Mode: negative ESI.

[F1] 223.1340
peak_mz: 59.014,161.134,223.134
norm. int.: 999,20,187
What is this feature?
The ion is C13H19O3-. Energy setting: 27.5.
Peak assignments: m/z 59.014 C2H3O2-; m/z 223.134 C13H19O3- precursor

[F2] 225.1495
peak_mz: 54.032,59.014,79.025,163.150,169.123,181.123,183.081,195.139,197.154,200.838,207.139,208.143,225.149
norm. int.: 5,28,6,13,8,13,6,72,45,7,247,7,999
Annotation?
The ion is C13H21O3-. Likely class: Fatty Acyls. Energy setting: 27.5.
Peak assignments: m/z 59.014 C2H3O2-; m/z 163.150 C12H19- (loss of CH2O3); m/z 181.123 C11H17O2- (loss of C2H4O); m/z 195.139 C12H19O2- (loss of CH2O); m/z 197.154 C12H21O2- (loss of CO); m/z 207.139 C13H19O2- (loss of H2O); m/z 225.149 C13H21O3- precursor

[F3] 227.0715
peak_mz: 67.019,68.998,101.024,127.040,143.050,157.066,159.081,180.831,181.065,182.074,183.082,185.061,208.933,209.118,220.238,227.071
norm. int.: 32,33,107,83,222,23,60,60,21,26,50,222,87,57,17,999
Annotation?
[M-H]- of C14H12O3. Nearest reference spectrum Resveratrol, Oc1ccc(C=Cc2cc(O)cc(O)c2)cc1; the fit is partial, so an isomer is as likely. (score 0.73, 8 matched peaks). Energy setting: 27.5.
Peak assignments: m/z 68.998 C3HO2-; m/z 143.050 C10H7O- (loss of C4H4O2); m/z 157.066 C11H9O- (loss of C3H2O2); m/z 182.074 C13H10O-•; m/z 183.082 C13H11O- (loss of CO2); m/z 185.061 C12H9O2- (loss of C2H2O); m/z 227.071 C14H11O3- precursor

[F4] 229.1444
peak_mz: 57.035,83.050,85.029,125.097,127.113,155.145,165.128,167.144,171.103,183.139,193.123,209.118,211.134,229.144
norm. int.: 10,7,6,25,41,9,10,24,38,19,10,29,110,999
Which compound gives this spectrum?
The ion is C12H21O4-. Energy setting: 27.5.
Peak assignments: m/z 57.035 C3H5O-; m/z 83.050 C5H7O-; m/z 85.029 C4H5O2-; m/z 125.097 C8H13O-; m/z 127.113 C8H15O-; m/z 155.145 C10H19O- (loss of C2H2O3); m/z 165.128 C11H17O- (loss of CH2O2 + H2O); m/z 167.144 C11H19O- (loss of CH2O3); m/z 171.103 C9H15O3- (loss of C3H6O); m/z 183.139 C11H19O2- (loss of CH2O2); m/z 193.123 C12H17O2- (loss of 2 H2O); m/z 211.134 C12H19O3- (loss of H2O); m/z 229.144 C12H21O4- precursor

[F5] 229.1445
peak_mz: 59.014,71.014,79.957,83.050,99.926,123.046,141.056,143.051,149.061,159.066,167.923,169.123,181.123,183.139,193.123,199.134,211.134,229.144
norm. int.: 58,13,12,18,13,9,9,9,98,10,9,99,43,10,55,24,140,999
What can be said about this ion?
The ion is C12H21O4-. Energy setting: 27.5.
Peak assignments: m/z 59.014 C2H3O2-; m/z 71.014 C3H3O2-; m/z 83.050 C5H7O-; m/z 141.056 C7H9O3- (loss of C5H12O); m/z 149.061 C9H9O2- (loss of C3H12O2); m/z 159.066 C7H11O4- (loss of C5H10); m/z 169.123 C10H17O2- (loss of C2H4O2); m/z 181.123 C11H17O2- (loss of CH4O2); m/z 183.139 C11H19O2- (loss of CH2O2); m/z 193.123 C12H17O2- (loss of 2 H2O); m/z 199.134 C11H19O3- (loss of CH2O); m/z 211.134 C12H19O3- (loss of H2O); m/z 229.144 C12H21O4- precursor

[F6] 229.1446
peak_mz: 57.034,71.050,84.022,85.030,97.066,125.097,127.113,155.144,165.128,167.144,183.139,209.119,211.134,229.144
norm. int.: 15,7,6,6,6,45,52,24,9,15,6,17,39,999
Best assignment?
The ion is C12H21O4-. Energy setting: 27.5.
Peak assignments: m/z 57.034 C3H5O-; m/z 71.050 C4H7O-; m/z 85.030 C4H5O2-; m/z 97.066 C6H9O-; m/z 125.097 C8H13O-; m/z 127.113 C8H15O-; m/z 155.144 C10H19O- (loss of C2H2O3); m/z 165.128 C11H17O- (loss of CH2O2 + H2O); m/z 167.144 C11H19O- (loss of CH2O3); m/z 183.139 C11H19O2- (loss of CH2O2); m/z 211.134 C12H19O3- (loss of H2O); m/z 229.144 C12H21O4- precursor

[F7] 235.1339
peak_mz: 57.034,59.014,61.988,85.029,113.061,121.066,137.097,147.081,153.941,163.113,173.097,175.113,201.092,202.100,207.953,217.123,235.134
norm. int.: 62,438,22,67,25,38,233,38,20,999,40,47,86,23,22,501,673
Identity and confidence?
C14H19O3-; most likely C14H20O3 as [M-H]-. No structure assigned. Energy setting: 27.5.
Peak assignments: m/z 57.034 C3H5O-; m/z 59.014 C2H3O2-; m/z 85.029 C4H5O2-; m/z 137.097 C9H13O- (loss of C5H6O2); m/z 163.113 C11H15O- (loss of C3H4O2); m/z 173.097 C12H13O- (loss of C2H6O2); m/z 175.113 C12H15O- (loss of C2H4O2); m/z 201.092 C13H13O2- (loss of CH6O); m/z 217.123 C14H17O2- (loss of H2O); m/z 235.134 C14H19O3- precursor

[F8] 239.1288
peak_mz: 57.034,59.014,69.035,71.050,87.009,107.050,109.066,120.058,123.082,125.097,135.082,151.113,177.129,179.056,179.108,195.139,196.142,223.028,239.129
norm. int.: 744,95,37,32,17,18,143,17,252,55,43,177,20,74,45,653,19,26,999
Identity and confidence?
The ion is C13H19O4-. Energy setting: 27.5.
Peak assignments: m/z 57.034 C3H5O-; m/z 59.014 C2H3O2-; m/z 69.035 C4H5O-; m/z 71.050 C4H7O-; m/z 109.066 C7H9O-; m/z 123.082 C8H11O-; m/z 125.097 C8H13O-; m/z 135.082 C9H11O-; m/z 151.113 C10H15O- (loss of C3H4O3); m/z 179.108 C11H15O2- (loss of C2H4O2); m/z 195.139 C12H19O2- (loss of CO2); m/z 239.129 C13H19O4- precursor

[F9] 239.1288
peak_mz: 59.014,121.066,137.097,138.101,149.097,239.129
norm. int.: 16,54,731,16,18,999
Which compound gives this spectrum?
The ion is C13H19O4-. Energy setting: 27.5.
Peak assignments: m/z 121.066 C8H9O-; m/z 137.097 C9H13O-; m/z 239.129 C13H19O4- precursor

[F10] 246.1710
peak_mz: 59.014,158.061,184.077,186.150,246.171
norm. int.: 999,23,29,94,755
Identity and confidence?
The ion is C12H24NO4-. Energy setting: 27.5.
Peak assignments: m/z 59.014 C2H3O2-; m/z 186.150 C10H20NO2- (loss of C2H4O2); m/z 246.171 C12H24NO4- precursor

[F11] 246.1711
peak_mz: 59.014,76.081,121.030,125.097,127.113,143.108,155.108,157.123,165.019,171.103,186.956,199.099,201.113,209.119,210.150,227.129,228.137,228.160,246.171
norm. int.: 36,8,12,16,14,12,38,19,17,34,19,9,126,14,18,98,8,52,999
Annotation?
C12H24NO4-; most likely C12H25NO4 as [M-H]-. No structure assigned. Energy setting: 27.5.
Peak assignments: m/z 59.014 C2H3O2-; m/z 121.030 C7H5O2-; m/z 125.097 C8H13O-; m/z 127.113 C8H15O-; m/z 143.108 C8H15O2-; m/z 155.108 C9H15O2- (loss of C3H9NO2); m/z 157.123 C9H17O2- (loss of C3H7NO2); m/z 171.103 C9H15O3- (loss of C3H9NO); m/z 201.113 C10H17O4- (loss of C2H7N); m/z 210.150 C12H20NO2- (loss of 2 H2O); m/z 228.160 C12H22NO3- (loss of H2O); m/z 246.171 C12H24NO4- precursor

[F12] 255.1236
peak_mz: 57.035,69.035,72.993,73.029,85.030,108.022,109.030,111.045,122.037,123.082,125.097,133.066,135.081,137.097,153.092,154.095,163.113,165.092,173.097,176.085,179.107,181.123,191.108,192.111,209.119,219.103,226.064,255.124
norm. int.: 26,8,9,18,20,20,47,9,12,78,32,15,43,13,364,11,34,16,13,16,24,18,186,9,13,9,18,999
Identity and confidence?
C13H19O5-; most likely C13H20O5 as [M-H]-. No structure assigned. Energy setting: 27.5.
Peak assignments: m/z 57.035 C3H5O-; m/z 73.029 C3H5O2-; m/z 85.030 C4H5O2-; m/z 109.030 C6H5O2-; m/z 123.082 C8H11O-; m/z 125.097 C8H13O-; m/z 133.066 C9H9O-; m/z 135.081 C9H11O-; m/z 153.092 C9H13O2-; m/z 163.113 C11H15O- (loss of C2H4O4); m/z 165.092 C10H13O2- (loss of C3H6O3); m/z 179.107 C11H15O2- (loss of C2H4O3); m/z 181.123 C11H17O2- (loss of C2H2O3); m/z 191.108 C12H15O2- (loss of CH2O2 + H2O); m/z 255.124 C13H19O5- precursor

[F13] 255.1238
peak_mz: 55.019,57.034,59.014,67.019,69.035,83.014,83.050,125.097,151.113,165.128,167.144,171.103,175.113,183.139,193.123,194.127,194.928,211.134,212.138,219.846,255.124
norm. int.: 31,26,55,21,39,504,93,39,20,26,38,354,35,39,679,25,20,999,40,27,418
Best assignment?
The ion is C13H19O5-. Energy setting: 27.5.
Peak assignments: m/z 59.014 C2H3O2-; m/z 83.014 C4H3O2-; m/z 83.050 C5H7O-; m/z 171.103 C9H15O3- (loss of C4H4O2); m/z 193.123 C12H17O2- (loss of CH2O3); m/z 211.134 C12H19O3- (loss of CO2); m/z 255.124 C13H19O5- precursor

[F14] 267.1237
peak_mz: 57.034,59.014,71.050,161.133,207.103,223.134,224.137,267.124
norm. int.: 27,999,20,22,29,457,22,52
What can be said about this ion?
C14H19O5-; most likely C14H20O5 as [M-H]-. No structure assigned. Energy setting: 27.5.
Peak assignments: m/z 59.014 C2H3O2-; m/z 223.134 C13H19O3- (loss of CO2); m/z 267.124 C14H19O5- precursor

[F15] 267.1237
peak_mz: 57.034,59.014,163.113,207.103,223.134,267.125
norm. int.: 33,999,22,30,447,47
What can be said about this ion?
C14H19O5-; most likely C14H20O5 as [M-H]-. No structure assigned. Energy setting: 27.5.
Peak assignments: m/z 59.014 C2H3O2-; m/z 223.134 C13H19O3- (loss of CO2); m/z 267.125 C14H19O5- precursor

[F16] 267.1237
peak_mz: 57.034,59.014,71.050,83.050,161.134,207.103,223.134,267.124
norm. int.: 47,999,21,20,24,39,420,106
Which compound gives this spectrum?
C14H19O5-; most likely C14H20O5 as [M-H]-. No structure assigned. Energy setting: 27.5.
Peak assignments: m/z 57.034 C3H5O-; m/z 59.014 C2H3O2-; m/z 223.134 C13H19O3- (loss of CO2); m/z 267.124 C14H19O5- precursor

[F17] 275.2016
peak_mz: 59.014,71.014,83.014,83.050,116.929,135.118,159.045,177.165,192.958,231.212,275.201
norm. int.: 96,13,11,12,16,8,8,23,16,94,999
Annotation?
The ion is C18H27O2-. Energy setting: 27.5.
Peak assignments: m/z 59.014 C2H3O2-; m/z 71.014 C3H3O2-; m/z 83.014 C4H3O2-; m/z 83.050 C5H7O-; m/z 135.118 C10H15-; m/z 177.165 C13H21- (loss of C5H6O2); m/z 231.212 C17H27- (loss of CO2); m/z 275.201 C18H27O2- precursor

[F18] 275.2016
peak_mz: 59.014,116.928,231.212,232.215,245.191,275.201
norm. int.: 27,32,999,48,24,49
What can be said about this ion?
The ion is C18H27O2-. Energy setting: 27.5.
Peak assignments: m/z 231.212 C17H27- (loss of CO2); m/z 275.201 C18H27O2- precursor

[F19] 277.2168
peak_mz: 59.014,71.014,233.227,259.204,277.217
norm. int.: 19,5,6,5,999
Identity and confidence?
The ion is C18H29O2-. Likely class: Fatty Acyls. Energy setting: 27.5.
Peak assignments: m/z 59.014 C2H3O2-; m/z 71.014 C3H3O2-; m/z 233.227 C17H29- (loss of CO2); m/z 277.217 C18H29O2- precursor

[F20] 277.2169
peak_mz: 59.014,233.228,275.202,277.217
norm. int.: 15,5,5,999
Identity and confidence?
The ion is C18H29O2-. Energy setting: 27.5.
Peak assignments: m/z 59.014 C2H3O2-; m/z 233.228 C17H29- (loss of CO2); m/z 277.217 C18H29O2- precursor

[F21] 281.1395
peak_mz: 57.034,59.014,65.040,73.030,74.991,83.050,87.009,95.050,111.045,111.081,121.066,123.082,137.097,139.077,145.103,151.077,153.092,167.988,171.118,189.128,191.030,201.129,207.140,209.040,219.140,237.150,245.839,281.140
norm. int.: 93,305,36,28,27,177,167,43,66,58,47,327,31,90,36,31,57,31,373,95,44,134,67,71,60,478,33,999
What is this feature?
C15H21O5-; most likely C15H22O5 as [M-H]-. No structure assigned. Likely class: Prenol lipids. Energy setting: 27.5.
Candidates for C15H22O5 [M-H]-, with the chance of each: CC(C=CC1(O)C2(C)COC1(C)CC(O)C2)=CC(=O)O, p=43%; CC(C=CC1CC2(CO2)CC(CC(=O)O)O1)=CCCO, p=9%; other, p=48%
Peak assignments: m/z 57.034 C3H5O-; m/z 59.014 C2H3O2-; m/z 65.040 C5H5-; m/z 73.030 C3H5O2-; m/z 83.050 C5H7O-; m/z 87.009 C3H3O3-; m/z 95.050 C6H7O-; m/z 111.045 C6H7O2-; m/z 111.081 C7H11O-; m/z 121.066 C8H9O-; m/z 123.082 C8H11O-; m/z 137.097 C9H13O-; m/z 139.077 C8H11O2-; m/z 145.103 C11H13-; m/z 151.077 C9H11O2-; m/z 153.092 C9H13O2-; m/z 171.118 C13H15-; m/z 189.128 C13H17O- (loss of C2H4O4); m/z 201.129 C14H17O- (loss of CH4O4); m/z 207.140 C13H19O2- (loss of C2H2O3); m/z 219.140 C14H19O2- (loss of CH2O3); m/z 237.150 C14H21O3- (loss of CO2); m/z 281.140 C15H21O5- precursor

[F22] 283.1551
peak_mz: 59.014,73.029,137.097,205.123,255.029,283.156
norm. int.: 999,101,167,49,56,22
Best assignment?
The ion is C15H23O5-. Energy setting: 27.5.
Peak assignments: m/z 59.014 C2H3O2-; m/z 73.029 C3H5O2-; m/z 137.097 C9H13O-; m/z 205.123 C13H17O2- (loss of C2H6O3); m/z 283.156 C15H23O5- precursor

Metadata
Organism listed for the study: Pinellia ternata
Acquired on: Q Exactive
Dataset: Reference metabolome of Pinellia ternata, several tissues, redundant spectra removed
